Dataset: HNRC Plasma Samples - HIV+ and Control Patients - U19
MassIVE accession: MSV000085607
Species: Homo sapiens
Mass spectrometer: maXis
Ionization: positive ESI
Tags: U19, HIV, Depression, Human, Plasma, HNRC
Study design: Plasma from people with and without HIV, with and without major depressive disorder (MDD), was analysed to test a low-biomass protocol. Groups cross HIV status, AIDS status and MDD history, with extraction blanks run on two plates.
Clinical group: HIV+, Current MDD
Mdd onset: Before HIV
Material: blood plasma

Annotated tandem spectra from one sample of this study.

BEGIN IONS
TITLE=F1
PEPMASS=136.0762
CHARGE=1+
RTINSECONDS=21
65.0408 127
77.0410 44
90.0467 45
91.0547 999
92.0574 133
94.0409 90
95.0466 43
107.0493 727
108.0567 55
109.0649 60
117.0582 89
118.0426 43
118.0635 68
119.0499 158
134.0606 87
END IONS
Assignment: Fragment formulas: 119.0499 C8H7O+, 109.0649 C7H9O+, 107.0493 C7H7O+, 91.0547 C7H7+. Composition C8H10NO+; not identified further. May be an in-source fragment.

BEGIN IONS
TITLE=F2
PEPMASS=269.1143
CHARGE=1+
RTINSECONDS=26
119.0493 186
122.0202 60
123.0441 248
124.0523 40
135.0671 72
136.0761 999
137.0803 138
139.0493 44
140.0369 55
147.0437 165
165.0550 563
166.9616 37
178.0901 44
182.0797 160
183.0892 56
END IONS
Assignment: Marker ions: 136.0761 tyrosine immonium. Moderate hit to Ser-Tyr, c1cc(CC(NC(=O)C(N)CO)C(=O)O)ccc1O; C12H16N2O5 as [M+H]+. The formula is firmer than the structure.

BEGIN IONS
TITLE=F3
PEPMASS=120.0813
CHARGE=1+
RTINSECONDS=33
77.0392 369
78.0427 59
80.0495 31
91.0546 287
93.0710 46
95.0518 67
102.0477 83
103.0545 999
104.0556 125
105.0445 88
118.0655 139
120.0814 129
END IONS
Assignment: Peaks explained: 103.0545 C8H7+, 93.0710 C7H9+, 91.0546 C7H7+, 77.0392 C6H5+. Composition C8H10N+; not identified further.

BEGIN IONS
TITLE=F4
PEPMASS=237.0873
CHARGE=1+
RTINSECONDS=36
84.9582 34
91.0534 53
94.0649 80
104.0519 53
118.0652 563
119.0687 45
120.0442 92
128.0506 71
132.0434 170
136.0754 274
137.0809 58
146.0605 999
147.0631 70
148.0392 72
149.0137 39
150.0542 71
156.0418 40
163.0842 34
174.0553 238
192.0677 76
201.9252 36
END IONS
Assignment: Assigned ions: 174.0553 C10H8NO2+, 146.0605 C9H8NO+, 136.0754 C8H10NO+, 120.0442 C7H6NO+, 118.0652 C8H8N+, 94.0649 C6H8N+. Level 3: C11H12N2O4 | [M+H]+ | Formylkynurenine or isomer | NC(CC(=O)c1ccccc1NC=O)C(=O)O

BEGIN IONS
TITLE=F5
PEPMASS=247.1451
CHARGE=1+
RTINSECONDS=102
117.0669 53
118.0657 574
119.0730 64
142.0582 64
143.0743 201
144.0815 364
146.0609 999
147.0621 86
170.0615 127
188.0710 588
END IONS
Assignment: Main product ions: 188.0710 C11H10NO2+, 170.0615 C11H8NO+, 146.0609 C9H8NO+, 144.0815 C10H10N+, 118.0657 C8H8N+, 117.0669 C4H9N2O2+. Composition C14H19N2O2+; not identified further. Class: Carboxylic acids and derivatives.

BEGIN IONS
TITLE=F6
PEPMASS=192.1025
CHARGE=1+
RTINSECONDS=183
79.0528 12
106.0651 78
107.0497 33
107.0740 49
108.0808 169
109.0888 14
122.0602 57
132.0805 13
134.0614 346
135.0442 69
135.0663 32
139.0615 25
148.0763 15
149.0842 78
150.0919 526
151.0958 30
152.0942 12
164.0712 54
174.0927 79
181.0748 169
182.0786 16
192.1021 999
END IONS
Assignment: Peaks explained: 174.0927 C11H12NO+, 150.0919 C9H12NO+, 134.0614 C8H8NO+, 108.0808 C7H10N+. Composition C11H14NO2+; not identified further.

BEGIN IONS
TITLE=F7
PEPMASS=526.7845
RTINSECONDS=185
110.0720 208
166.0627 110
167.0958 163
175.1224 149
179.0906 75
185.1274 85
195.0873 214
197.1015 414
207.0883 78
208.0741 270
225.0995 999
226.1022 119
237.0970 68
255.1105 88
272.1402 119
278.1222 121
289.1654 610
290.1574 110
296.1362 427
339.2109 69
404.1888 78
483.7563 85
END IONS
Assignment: Unknown.

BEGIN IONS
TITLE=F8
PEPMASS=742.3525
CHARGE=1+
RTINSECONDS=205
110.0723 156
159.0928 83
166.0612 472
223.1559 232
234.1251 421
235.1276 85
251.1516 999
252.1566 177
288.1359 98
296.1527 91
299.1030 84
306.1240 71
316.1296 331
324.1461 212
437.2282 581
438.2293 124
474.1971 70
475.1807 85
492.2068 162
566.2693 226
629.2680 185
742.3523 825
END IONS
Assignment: Fragments: 251.1516 C12H19N4O2+, 234.1251 C12H16N3O2+, 166.0612 C7H8N3O2+. C34H48N9O10+; most likely C34H47N9O10 as [M+H]+. No structure assigned.
